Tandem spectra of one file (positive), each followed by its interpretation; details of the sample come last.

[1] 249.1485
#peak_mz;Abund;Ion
105.0702;605;C8H9+ (C7H12O3 lost)
107.0850;549;C8H11+ (C7H10O3 lost)
111.0437;376;C6H7O2+ (C9H14O lost)
119.0854;686;C9H11+ (C6H10O3 lost)
121.0653;608;C8H9O+ (C7H12O2 lost)
121.1002;339;C9H13+ (C6H8O3 lost)
131.0851;418;C10H11+ (C5H10O3 lost)
133.1008;787;C10H13+ (C5H8O3 lost)
143.0867;346;
145.1018;698;C11H13+ (C4H8O3 lost)
147.0799;333;C10H11O+ (C5H10O2 lost)
147.1152;328;
149.0599;659;C9H9O2+ (C6H12O lost)
161.0958;346;C11H13O+ (C4H8O2 lost)
161.1337;320;
175.1487;999;C13H19+ (C2H2O3 lost)
191.1066;340;C12H15O2+ (C3H6O lost)
203.1439;363;C14H19O+ (CH2O2 lost)
ID: C15H21O3+; most likely C15H20O3 as [M+H]+. No structure assigned. Likely class: Prenol lipids. Estimated probability 0.90. Retention 289 s.
Structure candidates, most likely first: Quadrone, CC1(C)CC23C4COC(=O)C2CCC1C3CC4=O as [M+H]+: 0.06; gamma-lactone-2-keto[5.5.5.5]fenestrane, CC1(C)CC2(C)CC(=O)C3OC(=O)C4CCC1C432 as [M+H]+: 0.06; CCC=CC=CC1(C)OC(CC(CO)OC)=CC1=O as [M+H-H2O]+: 0.04; none of these: 0.84

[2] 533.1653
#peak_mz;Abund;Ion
145.0288;139;C9H5O2+
163.0390;72;C9H7O3+
177.0545;999;C10H9O3+
178.0579;107;
321.0970;50;C16H17O7+
ID: C26H29O12+; most likely C26H28O12 as [M+H]+. No structure assigned. Likely class: Cinnamic acids and derivatives. Estimated probability 0.98. Retention 290 s.

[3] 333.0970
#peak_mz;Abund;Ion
136.0155;75;
149.0595;67;C9H9O2+ (C8H8O5 lost)
154.0271;55;
163.0391;122;C9H7O3+ (C8H10O4 lost)
164.0111;48;
182.0219;237;C8H6O5+•
197.0445;999;C9H9O5+ (C8H8O2 lost)
198.0476;76;
200.0315;90;
333.0972;85;C17H17O7+ precursor
ID: C17H17O7+; most likely C17H16O7 as [M+H]+. No structure assigned. Estimated probability 0.99. Retention 296 s.

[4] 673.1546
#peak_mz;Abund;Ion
135.0447;355;C8H7O2+
139.0387;956;C7H7O3+
161.0593;194;C10H9O2+
163.0381;531;C9H7O3+
177.0541;185;C10H9O3+
181.0495;677;C9H9O4+
271.0591;575;
279.0632;164;
295.0595;999;C17H11O5+
296.0643;218;
297.0744;239;
313.0711;385;C17H13O6+
323.0555;999;C18H11O6+
324.0599;184;
341.0660;180;C18H13O7+
415.0855;182;
429.0925;193;
447.1084;209;C25H19O8+
ID: C35H29O14+; most likely C35H28O14 as [M+H]+. No structure assigned. Likely class: 2-arylbenzofuran flavonoids. Estimated probability 0.97. Retention 298 s.
Structure candidates for C35H28O14 [M+H]+, most likely first: O=C(C=Cc1ccc(O)c2c1C(C(=O)OC=Cc1ccc(O)c(O)c1)C(c1ccc(O)c(O)c1)O2)OC(Cc1ccc(O)c(O)c1)C(=O)O (in silico): 0.10; none of these: 0.90

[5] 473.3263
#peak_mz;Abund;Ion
135.0441;105;C8H7O2+
145.0276;109;C9H5O2+
163.0389;999;C9H7O3+
164.0438;53;
ID: Ion formula C29H45O5+; adduct and structure open. Estimated probability 0.94. Retention 300 s.

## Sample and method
Source given for the study: food metagenome
Mass spectrometer: maXis
Extract: ethanol
Food type: Lavendar
Method: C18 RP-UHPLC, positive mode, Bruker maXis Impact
Material: lavender
Setting: food
Study: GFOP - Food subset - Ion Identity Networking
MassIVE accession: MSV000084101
